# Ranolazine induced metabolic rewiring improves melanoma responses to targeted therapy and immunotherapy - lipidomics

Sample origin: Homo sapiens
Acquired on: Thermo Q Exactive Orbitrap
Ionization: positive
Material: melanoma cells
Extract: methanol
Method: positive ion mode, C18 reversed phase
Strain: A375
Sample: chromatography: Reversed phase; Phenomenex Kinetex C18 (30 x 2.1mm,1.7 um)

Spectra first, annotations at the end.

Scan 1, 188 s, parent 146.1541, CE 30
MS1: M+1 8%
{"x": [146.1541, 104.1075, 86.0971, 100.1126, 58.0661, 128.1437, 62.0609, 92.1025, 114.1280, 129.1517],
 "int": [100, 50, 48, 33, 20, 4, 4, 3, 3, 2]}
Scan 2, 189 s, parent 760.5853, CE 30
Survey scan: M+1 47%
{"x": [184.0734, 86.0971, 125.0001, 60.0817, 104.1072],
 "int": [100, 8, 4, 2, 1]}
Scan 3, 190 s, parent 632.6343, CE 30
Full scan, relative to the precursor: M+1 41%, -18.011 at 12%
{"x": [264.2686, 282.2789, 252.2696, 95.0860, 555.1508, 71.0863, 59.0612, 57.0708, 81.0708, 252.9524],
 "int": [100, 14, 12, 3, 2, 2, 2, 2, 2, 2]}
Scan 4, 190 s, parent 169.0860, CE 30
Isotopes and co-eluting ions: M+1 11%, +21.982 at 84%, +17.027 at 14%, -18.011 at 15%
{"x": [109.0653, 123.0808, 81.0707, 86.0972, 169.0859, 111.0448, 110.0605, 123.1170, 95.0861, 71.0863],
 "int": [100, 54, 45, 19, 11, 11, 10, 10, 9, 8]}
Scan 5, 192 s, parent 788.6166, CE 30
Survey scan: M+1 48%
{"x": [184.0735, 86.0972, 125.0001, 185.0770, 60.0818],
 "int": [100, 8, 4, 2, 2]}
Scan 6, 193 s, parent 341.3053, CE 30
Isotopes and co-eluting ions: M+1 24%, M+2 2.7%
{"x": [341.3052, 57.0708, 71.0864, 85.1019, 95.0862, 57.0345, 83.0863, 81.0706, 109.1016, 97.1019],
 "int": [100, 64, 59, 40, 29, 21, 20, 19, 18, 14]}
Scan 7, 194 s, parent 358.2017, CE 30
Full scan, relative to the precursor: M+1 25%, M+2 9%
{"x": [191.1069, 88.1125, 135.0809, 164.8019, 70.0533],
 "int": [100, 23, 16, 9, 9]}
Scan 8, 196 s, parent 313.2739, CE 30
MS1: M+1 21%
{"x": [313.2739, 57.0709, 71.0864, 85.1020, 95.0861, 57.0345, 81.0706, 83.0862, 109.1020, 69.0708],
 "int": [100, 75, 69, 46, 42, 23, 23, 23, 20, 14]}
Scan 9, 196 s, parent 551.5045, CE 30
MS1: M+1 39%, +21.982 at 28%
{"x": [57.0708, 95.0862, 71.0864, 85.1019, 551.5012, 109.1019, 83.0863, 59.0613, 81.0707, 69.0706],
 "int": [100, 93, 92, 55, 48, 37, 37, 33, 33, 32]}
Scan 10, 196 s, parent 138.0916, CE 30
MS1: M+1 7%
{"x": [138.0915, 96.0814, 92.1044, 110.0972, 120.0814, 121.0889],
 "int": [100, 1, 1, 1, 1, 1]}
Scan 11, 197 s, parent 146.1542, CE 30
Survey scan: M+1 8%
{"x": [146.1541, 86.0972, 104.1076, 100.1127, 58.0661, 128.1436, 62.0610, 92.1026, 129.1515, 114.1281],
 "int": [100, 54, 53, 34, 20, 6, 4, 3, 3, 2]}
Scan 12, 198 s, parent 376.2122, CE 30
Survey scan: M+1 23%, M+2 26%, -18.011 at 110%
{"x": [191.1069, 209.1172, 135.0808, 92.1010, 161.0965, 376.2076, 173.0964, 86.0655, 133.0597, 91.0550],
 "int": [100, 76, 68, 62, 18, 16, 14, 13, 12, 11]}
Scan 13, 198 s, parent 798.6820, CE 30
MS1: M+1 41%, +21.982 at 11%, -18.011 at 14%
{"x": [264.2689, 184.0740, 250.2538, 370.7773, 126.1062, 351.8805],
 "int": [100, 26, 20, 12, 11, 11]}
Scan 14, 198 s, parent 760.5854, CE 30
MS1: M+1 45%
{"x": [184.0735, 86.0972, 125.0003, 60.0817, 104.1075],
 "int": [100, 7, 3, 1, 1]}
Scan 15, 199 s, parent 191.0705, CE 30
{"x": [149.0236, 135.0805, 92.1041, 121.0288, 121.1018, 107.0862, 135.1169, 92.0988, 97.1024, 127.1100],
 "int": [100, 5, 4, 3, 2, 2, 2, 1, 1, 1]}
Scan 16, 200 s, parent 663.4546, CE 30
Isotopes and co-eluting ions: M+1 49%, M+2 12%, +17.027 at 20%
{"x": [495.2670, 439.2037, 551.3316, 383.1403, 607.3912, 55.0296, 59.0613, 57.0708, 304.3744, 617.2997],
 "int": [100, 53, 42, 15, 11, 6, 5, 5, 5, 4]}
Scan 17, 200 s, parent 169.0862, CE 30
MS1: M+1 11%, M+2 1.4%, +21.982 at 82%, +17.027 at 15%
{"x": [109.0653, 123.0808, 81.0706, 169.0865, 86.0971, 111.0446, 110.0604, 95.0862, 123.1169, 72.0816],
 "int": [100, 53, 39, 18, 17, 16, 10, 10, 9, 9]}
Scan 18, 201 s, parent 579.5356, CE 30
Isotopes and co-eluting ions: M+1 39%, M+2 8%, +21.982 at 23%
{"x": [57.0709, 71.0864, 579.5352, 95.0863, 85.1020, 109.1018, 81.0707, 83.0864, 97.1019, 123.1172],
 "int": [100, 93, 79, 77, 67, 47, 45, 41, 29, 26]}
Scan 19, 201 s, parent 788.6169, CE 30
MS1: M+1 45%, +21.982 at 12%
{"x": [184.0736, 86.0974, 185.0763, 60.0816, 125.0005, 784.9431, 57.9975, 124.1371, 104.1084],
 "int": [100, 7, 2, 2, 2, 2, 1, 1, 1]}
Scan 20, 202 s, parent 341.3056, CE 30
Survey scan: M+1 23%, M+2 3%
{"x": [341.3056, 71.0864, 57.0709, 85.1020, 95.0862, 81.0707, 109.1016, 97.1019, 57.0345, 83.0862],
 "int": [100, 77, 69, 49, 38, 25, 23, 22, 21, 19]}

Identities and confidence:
1 (146.1541): Likely formula C8H19NO ([M+H]+, ion C8H20NO+). Likely class: Organonitrogen compounds.
Possible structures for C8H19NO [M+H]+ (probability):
N-ethyl-N-propylpropan-1-amine oxide, CCC[N+]([O-])(CC)CCC (0.31)
CCCC[N+](C)([O-])CCC (in silico) (0.06)
none of these (0.63)
Fragment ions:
58.0661 = C3H8N+ (loss of C5H12O)
62.0609 = C2H8NO+ (loss of C6H12)
86.0971 = C5H12N+ (loss of C3H8O)
100.1126 = C6H14N+ (loss of C2H6O)
104.1075 = C5H14NO+ (loss of C3H6)
114.1280 = C7H16N+ (loss of CH4O)
128.1437 = C8H18N+ (loss of H2O)
146.1541 = C8H20NO+ (precursor)
2 (760.5853): Level 3: PC 34:1 | C42H82NO8P | [M+H]+.
Fragment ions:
86.0971 = C5H12N+
184.0734 = C5H15NO4P+
3 (632.6343): Lipid: Cer 18:1;O2/24:0 (C42H83NO3, [M+H-H2O]+).
Fragment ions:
252.2696 = C17H34N+
4 (169.0860): Formula only (level 4): C9H12O3, [M+H]+.
Fragment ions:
71.0863 = C5H11+ (loss of C4H2O3)
81.0707 = C6H9+ (loss of C3H4O3)
95.0861 = C7H11+ (loss of C2H2O3)
109.0653 = C7H9O+ (loss of C2H4O2)
111.0448 = C6H7O2+ (loss of C3H6O)
123.0808 = C8H11O+ (loss of CH2O2)
169.0859 = C9H13O3+ (precursor)
5 (788.6166): phosphatidylcholine; PC 36:1; C44H86NO8P; [M+H]+. Only the total of carbons and double bonds is known.
Fragment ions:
86.0972 = C5H12N+
184.0735 = C5H15NO4P+
6 (341.3053): Composition C21H41O3+; not identified further. Likely class: Glycerolipids. May be an in-source fragment.
Fragment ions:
57.0345 = C3H5O+
57.0708 = C4H9+
71.0864 = C5H11+
81.0706 = C6H9+
83.0863 = C6H11+
85.1019 = C6H13+
95.0862 = C7H11+
97.1019 = C7H13+
109.1016 = C8H13+
341.3052 = C21H41O3+ (precursor)
7 (358.2017): Composition C21H28NO4+; not identified further.
Fragment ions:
88.1125 = C5H14N+
135.0809 = C9H11O+
191.1069 = C12H15O2+
8 (313.2739): Composition C19H37O3+; not identified further. Likely class: Glycerolipids. May be an in-source fragment.
Fragment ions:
57.0345 = C3H5O+
57.0709 = C4H9+
69.0708 = C5H9+
71.0864 = C5H11+
81.0706 = C6H9+
83.0862 = C6H11+
85.1020 = C6H13+
95.0861 = C7H11+
109.1020 = C8H13+
313.2739 = C19H37O3+ (precursor)
9 (551.5045): Composition C35H67O4+; not identified further. Likely class: Glycerolipids.
Fragment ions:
57.0708 = C4H9+
69.0706 = C5H9+
71.0864 = C5H11+
81.0707 = C6H9+
83.0863 = C6H11+
85.1019 = C6H13+
95.0862 = C7H11+
109.1019 = C8H13+
551.5012 = C35H67O4+ (precursor)
10 (138.0916): Composition C8H12NO+; not identified further.
Fragment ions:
96.0814 = C6H10N+ (loss of C2H2O)
110.0972 = C7H12N+ (loss of CO)
120.0814 = C8H10N+ (loss of H2O)
121.0889 = C8H11N+•
138.0915 = C8H12NO+ (precursor)
11 (146.1542): Likely formula C8H19NO ([M+H]+, ion C8H20NO+). Likely class: Organonitrogen compounds.
Possible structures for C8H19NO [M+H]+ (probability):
N-ethyl-N-propylpropan-1-amine oxide, CCC[N+]([O-])(CC)CCC (0.31)
CCCC[N+](C)([O-])CCC (in silico) (0.06)
none of these (0.63)
Fragment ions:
58.0661 = C3H8N+ (loss of C5H12O)
62.0610 = C2H8NO+ (loss of C6H12)
86.0972 = C5H12N+ (loss of C3H8O)
100.1127 = C6H14N+ (loss of C2H6O)
104.1076 = C5H14NO+ (loss of C3H6)
128.1436 = C8H18N+ (loss of H2O)
146.1541 = C8H20NO+ (precursor)
12 (376.2122): Composition C21H30NO5+; not identified further. This ion alone may not settle the call.
Fragment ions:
91.0550 = C7H7+
135.0808 = C9H11O+
161.0965 = C11H13O+
173.0964 = C12H13O+
191.1069 = C12H15O2+
13 (798.6820): Head-group and chain ions give hexosylceramide: HexCer 18:1;O2/23:0, C47H91NO8, [M+H]+.
Fragment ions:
250.2538 = C17H32N+
14 (760.5854): [M+H]+ of PC 34:1, C42H82NO8P (rule-based lipid annotation).
Fragment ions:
86.0972 = C5H12N+
184.0735 = C5H15NO4P+
15 (191.0705): Composition C11H11O3+; not identified further.
Possible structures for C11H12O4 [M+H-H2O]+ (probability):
2-propoxycarbonylbenzoic acid, CCCOC(=O)c1ccccc1C(=O)O (0.24)
none of these (0.76)
Fragment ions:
135.0805 = C9H11O+ (loss of C2O2)
149.0236 = C8H5O3+ (loss of C3H6)
16 (663.4546): [M+H]+ of Tris(2,4-di-tert-butylphenyl)phosphate (C42H63O4P); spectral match. CC(C)(C)c1ccc(OP(=O)(Oc2ccc(C(C)(C)C)cc2C(C)(C)C)Oc2ccc(C(C)(C)C)cc2C(C)(C)C)c(C(C)(C)C)c1. Belongs to Organic acids and derivatives > Organic phosphoric acids and derivatives.
Fragment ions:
495.2670 = C30H40O4P+
551.3316 = C34H48O4P+
17 (169.0862): Level 4: C9H13O3+.
Fragment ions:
81.0706 = C6H9+ (loss of C3H4O3)
95.0862 = C7H11+ (loss of C2H2O3)
109.0653 = C7H9O+ (loss of C2H4O2)
111.0446 = C6H7O2+ (loss of C3H6O)
123.0808 = C8H11O+ (loss of CH2O2)
169.0865 = C9H13O3+ (precursor)
18 (579.5356): Composition C37H71O4+; not identified further. Likely class: Glycerolipids.
Fragment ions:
57.0709 = C4H9+
71.0864 = C5H11+
81.0707 = C6H9+
83.0864 = C6H11+
85.1020 = C6H13+
95.0863 = C7H11+
97.1019 = C7H13+
109.1018 = C8H13+
123.1172 = C9H15+
579.5352 = C37H71O4+ (precursor)
19 (788.6169): Lipid: PC 36:1 (C44H86NO8P, [M+H]+). Only the total of carbons and double bonds is known.
Fragment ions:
86.0974 = C5H12N+
184.0736 = C5H15NO4P+
20 (341.3056): Composition C21H41O3+; not identified further. Likely class: Glycerolipids. May be an in-source fragment.
Fragment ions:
57.0345 = C3H5O+
57.0709 = C4H9+
71.0864 = C5H11+
81.0707 = C6H9+
83.0862 = C6H11+
85.1020 = C6H13+
95.0862 = C7H11+
97.1019 = C7H13+
109.1016 = C8H13+
341.3056 = C21H41O3+ (precursor)
